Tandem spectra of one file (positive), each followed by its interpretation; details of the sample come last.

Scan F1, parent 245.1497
(83.0494 42) C5H7O+
(84.0810 64) C5H10N+
(85.0286 9) C4H5O2+
(86.0602 100) C4H8NO+
(86.0966 24) C5H12N+
(97.0287 7) C5H5O2+
(100.0758 76) C5H10NO+
(100.1123 8) C6H14N+
(126.0914 19) C7H12NO+
(128.0709 9) C6H10NO2+
(128.1072 7) C7H14NO+
(129.1023 29) C6H13N2O+
(130.0863 11) C6H12NO2+
(140.1072 7) C8H14NO+
(174.1124 9) C8H16NO3+
(175.1190 9)
(181.1335 7) C10H17N2O+
(199.0867 35)
(199.1443 11) C10H19N2O2+
(217.1343 8)
(228.1225 8) C11H18NO4+
(245.1501 56) precursor
Call: Likely formula C11H20N2O4 ([M+H]+, ion C11H21N2O4+). RT 0.9 min.
Possible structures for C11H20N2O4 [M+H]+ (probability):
0.07 hydroxyprolyl-l-leucine, CC(C)CC(NC(=O)C1CC(O)CN1)C(=O)O
0.06 Hydroxyprolyl-Isoleucine, CCC(C)C(NC(=O)C1CC(O)CN1)C(=O)O
0.87 not listed

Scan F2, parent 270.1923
(98.0601 4) C5H8NO+
(183.1493 19) C10H19N2O+
(211.1443 76) C11H19N2O2+
(253.1659 14) C12H21N4O2+
(270.1923 100) precursor
Call: The ion is C12H24N5O2+. Class: Carboxylic acids and derivatives. RT 0.9 min.

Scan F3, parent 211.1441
(84.0810 26) C5H10N+
(86.0965 5) C5H12N+
(89.0421 11)
(96.0809 4) C6H10N+
(98.0602 18) C5H8NO+
(102.0915 3) C5H12NO+
(105.0336 3) C7H5O+
(106.0652 3) C7H8N+
(108.0808 3) C7H10N+
(111.0554 5) C5H7N2O+
(120.0809 12) C8H10N+
(124.0760 4) C7H10NO+
(125.0792 5)
(134.0964 8) C9H12N+
(141.1022 4) C7H13N2O+
(148.0759 12) C9H10NO+
(149.0603 3)
(151.0863 5) C8H11N2O+
(152.0904 13)
(183.1493 37) C10H19N2O+
(193.1336 27) C11H17N2O+
(211.1443 100) precursor
Call: The ion is C11H19N2O2+. Class: Carboxylic acids and derivatives. RT 0.9 min.

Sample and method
Source: Amycolatopsis
MS platform: Q-Exactive
Study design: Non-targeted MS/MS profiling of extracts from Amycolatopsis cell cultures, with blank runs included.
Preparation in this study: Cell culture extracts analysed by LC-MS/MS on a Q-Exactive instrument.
Method: Q-Exactive LC-MS/MS
Material: cell culture extract
Dataset: Amycolatopsis Extracts
Repository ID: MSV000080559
